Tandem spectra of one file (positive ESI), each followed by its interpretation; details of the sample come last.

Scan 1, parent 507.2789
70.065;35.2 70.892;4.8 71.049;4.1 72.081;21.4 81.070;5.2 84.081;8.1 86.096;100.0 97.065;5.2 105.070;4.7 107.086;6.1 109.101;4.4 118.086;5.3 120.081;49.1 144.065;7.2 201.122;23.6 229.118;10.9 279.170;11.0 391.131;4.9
Likely formula C25H38N4O7 ([M+H]+, ion C25H39N4O7+). Likely class: Polypeptides. Retention time: 178 s.
Peak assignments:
- m/z 279.170 C15H23N2O3+
- m/z 229.118 C10H17N2O4+
- m/z 201.122 C9H17N2O3+
- m/z 144.065 C6H10NO3+
- m/z 120.081 C8H10N+
- m/z 118.086 C5H12NO2+
- m/z 109.101 C8H13+
- m/z 107.086 C8H11+
- m/z 105.070 C8H9+
- m/z 97.065 C6H9O+
- m/z 86.096 C5H12N+
- m/z 84.081 C5H10N+
- m/z 81.070 C6H9+
- m/z 72.081 C4H10N+
- m/z 71.049 C4H7O+
- m/z 70.065 C4H8N+

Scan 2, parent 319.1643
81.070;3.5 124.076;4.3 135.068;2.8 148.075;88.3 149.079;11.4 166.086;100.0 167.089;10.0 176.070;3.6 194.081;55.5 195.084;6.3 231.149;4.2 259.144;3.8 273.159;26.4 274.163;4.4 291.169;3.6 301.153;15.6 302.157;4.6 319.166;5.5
Likely formula C17H22N2O4 ([M+H]+, ion C17H23N2O4+). Retention time: 179 s.
Peak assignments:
- m/z 319.166 precursor
- m/z 301.153 C17H21N2O3+ (loss of H2O)
- m/z 273.159 C16H21N2O2+ (loss of CH2O2)
- m/z 231.149 C14H19N2O+ (loss of C3H4O3)
- m/z 194.081 C10H12NO3+
- m/z 166.086 C9H12NO2+
- m/z 148.075 C9H10NO+
- m/z 124.076 C7H10NO+

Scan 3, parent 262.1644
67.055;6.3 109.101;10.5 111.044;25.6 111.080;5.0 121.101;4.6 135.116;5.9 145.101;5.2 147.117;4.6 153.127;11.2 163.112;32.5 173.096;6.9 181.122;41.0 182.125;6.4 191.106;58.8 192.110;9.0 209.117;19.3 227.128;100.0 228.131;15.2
Likely formula C12H20O5 ([M+NH4]+, ion C12H24NO5+). Retention time: 179 s.
Structure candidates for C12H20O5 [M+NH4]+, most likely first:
- 4-Oxododecanedioic acid, O=C(O)CCCCCCCC(=O)CCC(=O)O: 0.30
- 6-Oxododecanedioic acid, O=C(O)CCCCCC(=O)CCCCC(=O)O: 0.04
- not listed: 0.66
Peak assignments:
- m/z 227.128 C12H19O4+ (loss of H2O + NH3)
- m/z 209.117 C12H17O3+ (loss of 2 H2O + NH3)
- m/z 191.106 C12H15O2+ (loss of H9NO3)
- m/z 181.122 C11H17O2+ (loss of CH7NO3)
- m/z 173.096 C12H13O+ (loss of H11NO4)
- m/z 163.112 C11H15O+ (loss of CH9NO4)
- m/z 153.127 C10H17O+
- m/z 147.117 C11H15+
- m/z 145.101 C11H13+
- m/z 135.116 C10H15+
- m/z 111.080 C7H11O+
- m/z 111.044 C6H7O2+
- m/z 109.101 C8H13+
- m/z 67.055 C5H7+

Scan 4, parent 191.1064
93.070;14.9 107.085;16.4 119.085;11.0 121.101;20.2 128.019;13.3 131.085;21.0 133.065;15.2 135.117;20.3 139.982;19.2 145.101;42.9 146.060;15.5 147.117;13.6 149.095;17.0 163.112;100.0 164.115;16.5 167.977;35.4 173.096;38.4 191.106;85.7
Composition C12H15O2+; not identified further. Retention time: 180 s.
Peak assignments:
- m/z 191.106 precursor
- m/z 173.096 C12H13O+ (loss of H2O)
- m/z 163.112 C11H15O+ (loss of CO)
- m/z 149.095 C10H13O+ (loss of C2H2O)
- m/z 147.117 C11H15+ (loss of CO2)
- m/z 145.101 C11H13+ (loss of CH2O2)
- m/z 135.117 C10H15+ (loss of C2O2)
- m/z 133.065 C9H9O+ (loss of C3H6O)
- m/z 131.085 C10H11+ (loss of C2H4O2)
- m/z 119.085 C9H11+ (loss of C3H4O2)
- m/z 107.085 C8H11+ (loss of C4H4O2)
- m/z 93.070 C7H9+ (loss of C5H6O2)

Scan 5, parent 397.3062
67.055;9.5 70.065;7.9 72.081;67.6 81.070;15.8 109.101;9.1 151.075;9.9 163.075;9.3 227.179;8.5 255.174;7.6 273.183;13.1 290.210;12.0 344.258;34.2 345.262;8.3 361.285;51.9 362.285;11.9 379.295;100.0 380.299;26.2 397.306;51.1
Composition C22H41N2O4+; not identified further. May be an in-source fragment. Retention time: 181 s.
Peak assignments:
- m/z 397.306 precursor
- m/z 379.295 C22H39N2O3+ (loss of H2O)
- m/z 361.285 C22H37N2O2+ (loss of 2 H2O)
- m/z 344.258 C22H34NO2+ (loss of 2 H2O + NH3)
- m/z 163.075 C10H11O2+
- m/z 151.075 C9H11O2+
- m/z 109.101 C8H13+
- m/z 81.070 C6H9+
- m/z 72.081 C4H10N+
- m/z 70.065 C4H8N+
- m/z 67.055 C5H7+

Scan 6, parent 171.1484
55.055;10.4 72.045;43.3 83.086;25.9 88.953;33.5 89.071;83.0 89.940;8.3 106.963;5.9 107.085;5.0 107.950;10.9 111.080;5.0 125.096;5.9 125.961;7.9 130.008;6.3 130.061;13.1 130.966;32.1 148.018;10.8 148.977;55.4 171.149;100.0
Composition C9H19N2O+; not identified further. Retention time: 182 s.
Structure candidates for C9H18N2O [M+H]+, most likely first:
- 3-Cyclohexyl-1,1-dimethylurea, CN(C)C(=O)NC1CCCCC1: 0.37
- not listed: 0.63
Peak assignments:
- m/z 171.149 precursor
- m/z 125.096 C8H13O+ (loss of CH6N2)
- m/z 111.080 C7H11O+ (loss of C2H8N2)
- m/z 107.085 C8H11+ (loss of CH8N2O)
- m/z 89.071 C3H9N2O+ (loss of C6H10)
- m/z 83.086 C6H11+ (loss of C3H8N2O)
- m/z 72.045 C3H6NO+ (loss of C6H13N)
- m/z 55.055 C4H7+

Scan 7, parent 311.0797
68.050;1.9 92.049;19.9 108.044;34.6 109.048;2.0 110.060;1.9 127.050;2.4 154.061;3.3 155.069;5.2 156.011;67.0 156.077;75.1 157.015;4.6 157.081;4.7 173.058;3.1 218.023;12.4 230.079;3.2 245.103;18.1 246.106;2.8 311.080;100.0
[M+H]+ of Sulfadimethoxine (C12H14N4O4S); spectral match. COc1cc(NS(=O)(=O)c2ccc(N)cc2)nc(OC)n1 The spectrum does not separate it from Sulfadoxine (COc1ncnc(NS(=O)(=O)c2ccc(N)cc2)c1OC). Class: Benzene and substituted derivatives. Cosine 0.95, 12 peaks. Retention time: 184 s.
Peak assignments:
- m/z 311.080 precursor
- m/z 245.103 C12H13N4O2+ (loss of H2O2S)
- m/z 218.023 C6H8N3O4S+ (loss of C6H7N)
- m/z 156.077 C6H10N3O2+
- m/z 156.011 C6H6NO2S+
- m/z 154.061 C6H8N3O2+
- m/z 127.050 C5H7N2O2+
- m/z 110.060 C6H8NO+
- m/z 108.044 C6H6NO+
- m/z 92.049 C6H6N+

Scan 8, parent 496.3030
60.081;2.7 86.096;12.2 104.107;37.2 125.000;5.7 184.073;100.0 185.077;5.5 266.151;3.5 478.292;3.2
Lipid PC 15:0 (C23H46NO8P, [M+H]+); chains and positions are not fixed. Retention time: 185 s.
Peak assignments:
- m/z 184.073 C5H15NO4P+
- m/z 125.000 C2H6O4P+
- m/z 104.107 C5H14NO+
- m/z 86.096 C5H12N+

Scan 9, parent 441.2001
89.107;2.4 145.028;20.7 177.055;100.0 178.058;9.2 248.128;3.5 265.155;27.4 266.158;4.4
[M+H]+, C24H28N2O6, COc1cc(C=CC(=O)NCCCCNC(=O)C=Cc2ccc(O)c(OC)c2)ccc1O, Diferuloyl putrescine [level 2]. Compound class: Phenols. Retention time: 192 s.
Peak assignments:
- m/z 265.155 C14H21N2O3+ from *NCCCCNC(=O)C=Cc1ccc(O)c(OC)c1
- m/z 248.128 C14H18NO3+ from *CCCCNC(=O)C=Cc1ccc(O)c(OC)c1
- m/z 177.055 C10H9O3+ feruloyl acylium
- m/z 145.028 C9H5O2+

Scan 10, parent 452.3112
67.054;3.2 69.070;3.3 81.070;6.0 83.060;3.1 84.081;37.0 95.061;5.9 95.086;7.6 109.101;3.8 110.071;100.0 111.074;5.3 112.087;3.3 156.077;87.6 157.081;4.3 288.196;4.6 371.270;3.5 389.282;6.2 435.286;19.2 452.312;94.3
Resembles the [M+H-H2O]+ spectrum of His-CA (CC(CCC(=O)NC(Cc1c[nH]cn1)C(=O)O)C1CCC2C3C(O)CC4CC(O)CCC4(C)C3CC(O)C12C, m/z 528.3432); the precursor differs by -C6H4. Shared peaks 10, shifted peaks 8. Ion formula C24H42N3O5+. Treat the relationship as a lead only. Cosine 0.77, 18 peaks. Retention time: 193 s.
Peak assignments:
- m/z 452.312 precursor
- m/z 156.077 C6H10N3O2+
- m/z 112.087 C5H10N3+
- m/z 110.071 C5H8N3+
- m/z 109.101 C8H13+
- m/z 95.086 C7H11+
- m/z 95.061 C5H7N2+
- m/z 83.060 C4H7N2+
- m/z 81.070 C6H9+
- m/z 69.070 C5H9+
- m/z 67.054 C5H7+

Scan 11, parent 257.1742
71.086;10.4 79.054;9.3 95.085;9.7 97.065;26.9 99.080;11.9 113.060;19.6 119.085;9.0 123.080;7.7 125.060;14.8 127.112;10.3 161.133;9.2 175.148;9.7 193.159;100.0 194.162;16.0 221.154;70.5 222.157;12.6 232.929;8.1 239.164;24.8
Composition C14H25O4+; not identified further. Retention time: 193 s.
Peak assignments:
- m/z 239.164 C14H23O3+ (loss of H2O)
- m/z 221.154 C14H21O2+ (loss of 2 H2O)
- m/z 193.159 C13H21O+ (loss of CH2O2 + H2O)
- m/z 175.148 C13H19+ (loss of CH6O4)
- m/z 161.133 C12H17+ (loss of C2H8O4)
- m/z 127.112 C8H15O+
- m/z 125.060 C7H9O2+
- m/z 123.080 C8H11O+
- m/z 119.085 C9H11+
- m/z 113.060 C6H9O2+
- m/z 99.080 C6H11O+
- m/z 97.065 C6H9O+
- m/z 95.085 C7H11+
- m/z 79.054 C6H7+
- m/z 71.086 C5H11+

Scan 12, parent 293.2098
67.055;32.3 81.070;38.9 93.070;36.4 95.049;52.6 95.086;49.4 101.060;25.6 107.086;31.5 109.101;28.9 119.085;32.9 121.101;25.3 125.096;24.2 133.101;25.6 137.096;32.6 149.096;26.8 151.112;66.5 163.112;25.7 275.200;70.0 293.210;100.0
Composition C18H29O3+; not identified further. Retention time: 195 s.
Peak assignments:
- m/z 293.210 precursor
- m/z 275.200 C18H27O2+ (loss of H2O)
- m/z 163.112 C11H15O+
- m/z 151.112 C10H15O+
- m/z 149.096 C10H13O+
- m/z 137.096 C9H13O+
- m/z 133.101 C10H13+
- m/z 125.096 C8H13O+
- m/z 119.085 C9H11+
- m/z 109.101 C8H13+
- m/z 107.086 C8H11+
- m/z 101.060 C5H9O2+
- m/z 95.086 C7H11+
- m/z 95.049 C6H7O+
- m/z 93.070 C7H9+
- m/z 81.070 C6H9+
- m/z 67.055 C5H7+

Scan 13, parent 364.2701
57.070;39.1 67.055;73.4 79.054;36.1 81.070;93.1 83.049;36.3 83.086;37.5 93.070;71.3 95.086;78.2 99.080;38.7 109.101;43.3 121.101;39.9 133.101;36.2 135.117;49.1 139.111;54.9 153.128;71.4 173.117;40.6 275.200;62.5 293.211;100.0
Likely formula C18H34O6 ([M+NH4]+, ion C18H38NO6+). Likely class: Fatty Acyls. Retention time: 196 s.
Peak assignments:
- m/z 293.211 C18H29O3+ (loss of H9NO3)
- m/z 275.200 C18H27O2+ (loss of H11NO4)
- m/z 173.117 C9H17O3+
- m/z 153.128 C10H17O+
- m/z 139.111 C9H15O+
- m/z 135.117 C10H15+
- m/z 133.101 C10H13+
- m/z 109.101 C8H13+
- m/z 99.080 C6H11O+
- m/z 95.086 C7H11+
- m/z 93.070 C7H9+
- m/z 83.086 C6H11+
- m/z 83.049 C5H7O+
- m/z 81.070 C6H9+
- m/z 79.054 C6H7+
- m/z 67.055 C5H7+
- m/z 57.070 C4H9+

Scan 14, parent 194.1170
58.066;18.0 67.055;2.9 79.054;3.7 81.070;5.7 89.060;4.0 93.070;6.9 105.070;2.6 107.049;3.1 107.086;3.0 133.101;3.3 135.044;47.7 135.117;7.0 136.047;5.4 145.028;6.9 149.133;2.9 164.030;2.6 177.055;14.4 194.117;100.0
Composition C11H16NO2+; not identified further. Retention time: 198 s.
Structure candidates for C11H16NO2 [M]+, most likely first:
- (4-carboxyphenyl)methyl-trimethylazanium, C[N+](C)(C)Cc1ccc(C(=O)O)cc1: 0.15
- not listed: 0.85
Peak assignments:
- m/z 194.117 precursor
- m/z 135.117 C10H15+ (loss of CHNO2)
- m/z 135.044 C8H7O2+ (loss of C3H9N)
- m/z 133.101 C10H13+ (loss of CH3NO2)
- m/z 107.086 C8H11+ (loss of C3H5NO2)
- m/z 107.049 C7H7O+ (loss of C4H9NO)
- m/z 105.070 C8H9+ (loss of C3H7NO2)
- m/z 93.070 C7H9+
- m/z 81.070 C6H9+
- m/z 79.054 C6H7+
- m/z 67.055 C5H7+
- m/z 58.066 C3H8N+

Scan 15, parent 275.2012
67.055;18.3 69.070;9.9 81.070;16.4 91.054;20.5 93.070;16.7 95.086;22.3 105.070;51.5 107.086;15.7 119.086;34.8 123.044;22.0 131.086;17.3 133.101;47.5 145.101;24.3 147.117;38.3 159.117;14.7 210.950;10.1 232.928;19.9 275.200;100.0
The ion is best explained as C18H27O2+. Possibly an in-source product of scan 12. Retention time: 198 s.
Peak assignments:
- m/z 275.200 precursor
- m/z 159.117 C12H15+
- m/z 147.117 C11H15+
- m/z 145.101 C11H13+
- m/z 133.101 C10H13+
- m/z 131.086 C10H11+
- m/z 123.044 C7H7O2+
- m/z 119.086 C9H11+
- m/z 107.086 C8H11+
- m/z 105.070 C8H9+
- m/z 95.086 C7H11+
- m/z 93.070 C7H9+
- m/z 91.054 C7H7+
- m/z 81.070 C6H9+
- m/z 69.070 C5H9+
- m/z 67.055 C5H7+

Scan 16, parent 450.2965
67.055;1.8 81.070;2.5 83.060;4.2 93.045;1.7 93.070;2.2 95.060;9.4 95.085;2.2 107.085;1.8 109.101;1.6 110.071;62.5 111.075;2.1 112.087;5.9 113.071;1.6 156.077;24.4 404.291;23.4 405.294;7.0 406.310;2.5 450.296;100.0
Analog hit: FA 18:2 amide of histidine | [M+H]+ | delta +31.9898 | +O2. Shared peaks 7, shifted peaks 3. Formula C24H39N3O5, [M+H]+. Suggests two more oxygens. The link is tentative. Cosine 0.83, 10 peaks. Retention time: 199 s.
Peak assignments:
- m/z 450.296 precursor
- m/z 404.291 C23H38N3O3+ (loss of CH2O2)
- m/z 156.077 C6H10N3O2+
- m/z 112.087 C5H10N3+
- m/z 110.071 C5H8N3+
- m/z 95.085 C7H11+
- m/z 95.060 C5H7N2+
- m/z 93.045 C5H5N2+
- m/z 83.060 C4H7N2+
- m/z 81.070 C6H9+

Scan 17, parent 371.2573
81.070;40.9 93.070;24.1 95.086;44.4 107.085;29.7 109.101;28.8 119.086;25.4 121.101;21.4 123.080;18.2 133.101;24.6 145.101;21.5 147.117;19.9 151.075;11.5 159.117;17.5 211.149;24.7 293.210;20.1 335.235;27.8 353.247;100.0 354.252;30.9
Composition C24H35O3+; not identified further. Likely class: Steroids and steroid derivatives. Retention time: 203 s.
Peak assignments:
- m/z 353.247 C24H33O2+ (loss of H2O)
- m/z 335.235 C24H31O+ (loss of 2 H2O)
- m/z 293.210 C18H29O3+ (loss of C6H6)
- m/z 211.149 C16H19+
- m/z 159.117 C12H15+
- m/z 151.075 C9H11O2+
- m/z 147.117 C11H15+
- m/z 145.101 C11H13+
- m/z 133.101 C10H13+
- m/z 123.080 C8H11O+
- m/z 119.086 C9H11+
- m/z 109.101 C8H13+
- m/z 107.085 C8H11+
- m/z 95.086 C7H11+
- m/z 93.070 C7H9+
- m/z 81.070 C6H9+

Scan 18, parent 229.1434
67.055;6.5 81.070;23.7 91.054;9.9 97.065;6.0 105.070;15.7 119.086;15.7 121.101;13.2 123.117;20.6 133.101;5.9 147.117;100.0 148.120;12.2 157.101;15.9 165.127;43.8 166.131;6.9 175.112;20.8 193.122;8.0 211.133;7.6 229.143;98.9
Level 3: C12H20O4 | [M+H]+ | FA 12:2;O2 or isomer. Class: fatty acid. Retention time: 208 s.
Peak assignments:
- m/z 229.143 precursor
- m/z 193.122 C12H17O2+ (loss of 2 H2O)
- m/z 175.112 C12H15O+ (loss of 3 H2O)
- m/z 165.127 C11H17O+ (loss of CH2O2 + H2O)
- m/z 157.101 C12H13+ (loss of H8O4)
- m/z 147.117 C11H15+ (loss of CH6O4)
- m/z 133.101 C10H13+ (loss of C2H8O4)
- m/z 123.117 C9H15+
- m/z 119.086 C9H11+
- m/z 105.070 C8H9+
- m/z 97.065 C6H9O+
- m/z 91.054 C7H7+
- m/z 81.070 C6H9+
- m/z 67.055 C5H7+

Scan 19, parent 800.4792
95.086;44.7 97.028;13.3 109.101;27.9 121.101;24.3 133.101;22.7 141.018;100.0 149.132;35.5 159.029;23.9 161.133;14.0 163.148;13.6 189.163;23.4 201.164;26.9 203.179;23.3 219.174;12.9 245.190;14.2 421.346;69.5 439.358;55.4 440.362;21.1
Likely formula C41H66O14 ([M+NH4]+, ion C41H70NO14+). Retention time: 209 s.
Peak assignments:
- m/z 439.358 C30H47O2+
- m/z 421.346 C30H45O+
- m/z 245.190 C17H25O+
- m/z 219.174 C15H23O+
- m/z 203.179 C15H23+
- m/z 201.164 C15H21+
- m/z 189.163 C14H21+
- m/z 163.148 C12H19+
- m/z 161.133 C12H17+
- m/z 159.029 C6H7O5+
- m/z 149.132 C11H17+
- m/z 141.018 C6H5O4+
- m/z 133.101 C10H13+
- m/z 109.101 C8H13+
- m/z 97.028 C5H5O2+
- m/z 95.086 C7H11+

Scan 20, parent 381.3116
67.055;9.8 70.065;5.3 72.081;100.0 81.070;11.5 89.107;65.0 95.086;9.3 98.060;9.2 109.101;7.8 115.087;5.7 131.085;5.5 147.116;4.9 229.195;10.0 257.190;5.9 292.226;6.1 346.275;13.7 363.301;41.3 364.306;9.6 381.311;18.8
Composition C22H41N2O3+; not identified further. Retention time: 212 s.
Peak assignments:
- m/z 381.311 precursor
- m/z 363.301 C22H39N2O2+ (loss of H2O)
- m/z 346.275 C22H36NO2+ (loss of H2O + NH3)
- m/z 292.226 C18H30NO2+ (loss of C4H11NO)
- m/z 147.116 C11H15+
- m/z 131.085 C10H11+
- m/z 115.087 C5H11N2O+
- m/z 109.101 C8H13+
- m/z 98.060 C5H8NO+
- m/z 95.086 C7H11+
- m/z 89.107 C4H13N2+
- m/z 81.070 C6H9+
- m/z 72.081 C4H10N+
- m/z 70.065 C4H8N+
- m/z 67.055 C5H7+

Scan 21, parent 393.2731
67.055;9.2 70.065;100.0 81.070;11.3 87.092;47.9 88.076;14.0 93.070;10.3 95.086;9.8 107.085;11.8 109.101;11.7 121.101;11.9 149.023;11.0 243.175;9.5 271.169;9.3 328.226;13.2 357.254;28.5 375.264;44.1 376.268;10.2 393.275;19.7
Best ion formula, uncertain: C22H37N2O4+. Retention time: 214 s.
Peak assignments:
- m/z 393.275 precursor
- m/z 375.264 C22H35N2O3+ (loss of H2O)
- m/z 357.254 C22H33N2O2+ (loss of 2 H2O)
- m/z 328.226 C21H30NO2+ (loss of CH7NO2)
- m/z 243.175 C17H23O+
- m/z 149.023 C8H5O3+
- m/z 109.101 C8H13+
- m/z 107.085 C8H11+
- m/z 95.086 C7H11+
- m/z 93.070 C7H9+
- m/z 88.076 C4H10NO+
- m/z 87.092 C4H11N2+
- m/z 81.070 C6H9+
- m/z 70.065 C4H8N+
- m/z 67.055 C5H7+

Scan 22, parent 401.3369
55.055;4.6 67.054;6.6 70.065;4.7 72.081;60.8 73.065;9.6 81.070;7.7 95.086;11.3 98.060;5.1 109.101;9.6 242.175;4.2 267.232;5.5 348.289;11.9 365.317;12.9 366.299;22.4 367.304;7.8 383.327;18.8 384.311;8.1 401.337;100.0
Likely formula C22H44N2O4 ([M+H]+, ion C22H45N2O4+). Retention time: 215 s.
Peak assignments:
- m/z 401.337 precursor
- m/z 384.311 C22H42NO4+ (loss of NH3)
- m/z 383.327 C22H43N2O3+ (loss of H2O)
- m/z 366.299 C22H40NO3+ (loss of H2O + NH3)
- m/z 365.317 C22H41N2O2+ (loss of 2 H2O)
- m/z 348.289 C22H38NO2+ (loss of 2 H2O + NH3)
- m/z 267.232 C17H31O2+
- m/z 242.175 C13H24NO3+
- m/z 109.101 C8H13+
- m/z 98.060 C5H8NO+
- m/z 95.086 C7H11+
- m/z 81.070 C6H9+
- m/z 73.065 C4H9O+
- m/z 72.081 C4H10N+
- m/z 70.065 C4H8N+
- m/z 67.054 C5H7+
- m/z 55.055 C4H7+

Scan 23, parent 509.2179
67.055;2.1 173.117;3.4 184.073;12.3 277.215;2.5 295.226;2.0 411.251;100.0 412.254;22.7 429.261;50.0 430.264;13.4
Likely formula C24H38O8S ([M+Na]+, ion C24H38NaO8S+). Likely class: Steroids and steroid derivatives. Retention time: 216 s.
Structure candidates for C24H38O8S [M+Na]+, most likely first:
- CC(CCC(=O)O)C1CCC2C3C(O)CC4CC(OS(=O)(=O)O)CCC4(C)C3CC(=O)C12C (in silico): 0.13
- CC(CCC(=O)O)C1CCC2C3C(OS(=O)(=O)O)CC4CC(=O)CCC4(C)C3CC(O)C12C: 0.13
- CC(CCC(=O)O)C1CCC2C3C(=O)CC4CC(O)CCC4(C)C3CC(OS(=O)(=O)O)C12C (in silico): 0.03
- not listed: 0.71
Peak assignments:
- m/z 429.261 C24H38NaO5+ (loss of SO3)
- m/z 411.251 C24H36NaO4+ (loss of H2O4S)
- m/z 184.073 C9H12O4+•

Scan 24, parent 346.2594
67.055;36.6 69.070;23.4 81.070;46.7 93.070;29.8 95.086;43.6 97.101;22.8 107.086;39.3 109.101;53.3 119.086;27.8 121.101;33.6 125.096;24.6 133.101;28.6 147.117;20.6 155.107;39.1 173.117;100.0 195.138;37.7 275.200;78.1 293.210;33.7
Likely formula C18H32O5 ([M+NH4]+, ion C18H36NO5+). Likely class: Fatty Acyls. Retention time: 217 s.
Peak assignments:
- m/z 293.210 C18H29O3+ (loss of 2 H2O + NH3)
- m/z 275.200 C18H27O2+ (loss of H9NO3)
- m/z 173.117 C9H17O3+
- m/z 155.107 C9H15O2+
- m/z 147.117 C11H15+
- m/z 133.101 C10H13+
- m/z 125.096 C8H13O+
- m/z 119.086 C9H11+
- m/z 109.101 C8H13+
- m/z 107.086 C8H11+
- m/z 97.101 C7H13+
- m/z 95.086 C7H11+
- m/z 93.070 C7H9+
- m/z 81.070 C6H9+
- m/z 69.070 C5H9+
- m/z 67.055 C5H7+

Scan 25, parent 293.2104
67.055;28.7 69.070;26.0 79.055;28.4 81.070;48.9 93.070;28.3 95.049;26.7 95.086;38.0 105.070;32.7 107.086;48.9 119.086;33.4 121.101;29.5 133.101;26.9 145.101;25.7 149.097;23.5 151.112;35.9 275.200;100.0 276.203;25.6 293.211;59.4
Composition C18H29O3+; not identified further. Likely class: Fatty Acyls. Retention time: 217 s.
Peak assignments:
- m/z 293.211 precursor
- m/z 275.200 C18H27O2+ (loss of H2O)
- m/z 151.112 C10H15O+
- m/z 149.097 C10H13O+
- m/z 145.101 C11H13+
- m/z 133.101 C10H13+
- m/z 119.086 C9H11+
- m/z 107.086 C8H11+
- m/z 105.070 C8H9+
- m/z 95.086 C7H11+
- m/z 95.049 C6H7O+
- m/z 93.070 C7H9+
- m/z 81.070 C6H9+
- m/z 79.055 C6H7+
- m/z 69.070 C5H9+
- m/z 67.055 C5H7+

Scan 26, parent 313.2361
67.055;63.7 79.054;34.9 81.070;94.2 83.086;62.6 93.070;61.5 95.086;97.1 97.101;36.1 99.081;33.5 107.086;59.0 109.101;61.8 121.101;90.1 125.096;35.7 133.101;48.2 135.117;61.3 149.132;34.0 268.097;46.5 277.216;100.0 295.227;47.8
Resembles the [M+H]+ spectrum of FA 18:2;O (m/z 297.2424); the precursor differs by +O. 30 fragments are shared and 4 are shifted. That gives C18H32O4 ([M+H]+). Suggests an extra oxygen (hydroxylated or oxidized form). The formula is firmer than the structure. Retention time: 217 s.
Peak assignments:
- m/z 295.227 C18H31O3+ (loss of H2O)
- m/z 277.216 C18H29O2+ (loss of 2 H2O)
- m/z 149.132 C11H17+
- m/z 135.117 C10H15+
- m/z 133.101 C10H13+
- m/z 125.096 C8H13O+
- m/z 109.101 C8H13+
- m/z 107.086 C8H11+
- m/z 99.081 C6H11O+
- m/z 97.101 C7H13+
- m/z 95.086 C7H11+
- m/z 93.070 C7H9+
- m/z 83.086 C6H11+
- m/z 81.070 C6H9+
- m/z 79.054 C6H7+
- m/z 67.055 C5H7+

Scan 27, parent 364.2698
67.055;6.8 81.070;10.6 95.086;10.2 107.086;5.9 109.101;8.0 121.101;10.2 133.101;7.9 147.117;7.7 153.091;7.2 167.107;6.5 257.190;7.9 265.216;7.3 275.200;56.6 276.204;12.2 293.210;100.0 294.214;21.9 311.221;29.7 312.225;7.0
Likely formula C18H34O6 ([M+NH4]+, ion C18H38NO6+). Likely class: Fatty Acyls. Retention time: 220 s.
Structure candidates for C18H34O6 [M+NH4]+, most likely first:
- Phloionic acid, O=C(O)CCCCCCCC(O)C(O)CCCCCCCC(=O)O: 0.30
- not listed: 0.70
Peak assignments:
- m/z 311.221 C18H31O4+ (loss of 2 H2O + NH3)
- m/z 293.210 C18H29O3+ (loss of H9NO3)
- m/z 275.200 C18H27O2+ (loss of H11NO4)
- m/z 265.216 C17H29O2+ (loss of CH9NO4)
- m/z 167.107 C10H15O2+
- m/z 153.091 C9H13O2+
- m/z 147.117 C11H15+
- m/z 133.101 C10H13+
- m/z 109.101 C8H13+
- m/z 107.086 C8H11+
- m/z 95.086 C7H11+
- m/z 81.070 C6H9+
- m/z 67.055 C5H7+

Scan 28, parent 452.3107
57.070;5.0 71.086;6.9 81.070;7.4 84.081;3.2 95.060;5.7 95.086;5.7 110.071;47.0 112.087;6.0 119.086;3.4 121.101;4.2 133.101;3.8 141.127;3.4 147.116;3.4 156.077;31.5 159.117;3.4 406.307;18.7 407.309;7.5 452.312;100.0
Likely formula C24H41N3O5 ([M+H]+, ion C24H42N3O5+). Likely class: Carboxylic acids and derivatives. Retention time: 221 s.
Structure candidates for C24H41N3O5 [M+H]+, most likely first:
- O=C(O)CCCCCCCCCCCCCCCCC(=O)NC(Cc1cnc[nH]1)C(=O)O (in silico): 0.12
- O=C(CCCCCCCC1OC1CCCCCCCCO)NC(Cc1cnc[nH]1)C(=O)O (in silico): 0.04
- not listed: 0.84
Peak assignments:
- m/z 452.312 precursor
- m/z 406.307 C23H40N3O3+ (loss of CH2O2)
- m/z 159.117 C12H15+
- m/z 156.077 C6H10N3O2+
- m/z 147.116 C11H15+
- m/z 141.127 C9H17O+
- m/z 133.101 C10H13+
- m/z 119.086 C9H11+
- m/z 112.087 C5H10N3+
- m/z 110.071 C5H8N3+
- m/z 95.086 C7H11+
- m/z 95.060 C5H7N2+
- m/z 84.081 C5H10N+
- m/z 81.070 C6H9+
- m/z 71.086 C5H11+
- m/z 57.070 C4H9+

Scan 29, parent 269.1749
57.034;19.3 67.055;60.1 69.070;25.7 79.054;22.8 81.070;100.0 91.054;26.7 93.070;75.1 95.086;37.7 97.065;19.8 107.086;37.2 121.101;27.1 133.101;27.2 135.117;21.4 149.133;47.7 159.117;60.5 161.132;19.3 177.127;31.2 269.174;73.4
Composition C15H25O4+; not identified further. Retention time: 221 s.
Peak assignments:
- m/z 269.174 precursor
- m/z 177.127 C12H17O+ (loss of C3H8O3)
- m/z 161.132 C12H17+
- m/z 159.117 C12H15+
- m/z 149.133 C11H17+
- m/z 135.117 C10H15+
- m/z 133.101 C10H13+
- m/z 107.086 C8H11+
- m/z 97.065 C6H9O+
- m/z 95.086 C7H11+
- m/z 93.070 C7H9+
- m/z 91.054 C7H7+
- m/z 81.070 C6H9+
- m/z 79.054 C6H7+
- m/z 69.070 C5H9+
- m/z 67.055 C5H7+
- m/z 57.034 C3H5O+

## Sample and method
Source: Mus musculus
MS platform: Q Exactive
Study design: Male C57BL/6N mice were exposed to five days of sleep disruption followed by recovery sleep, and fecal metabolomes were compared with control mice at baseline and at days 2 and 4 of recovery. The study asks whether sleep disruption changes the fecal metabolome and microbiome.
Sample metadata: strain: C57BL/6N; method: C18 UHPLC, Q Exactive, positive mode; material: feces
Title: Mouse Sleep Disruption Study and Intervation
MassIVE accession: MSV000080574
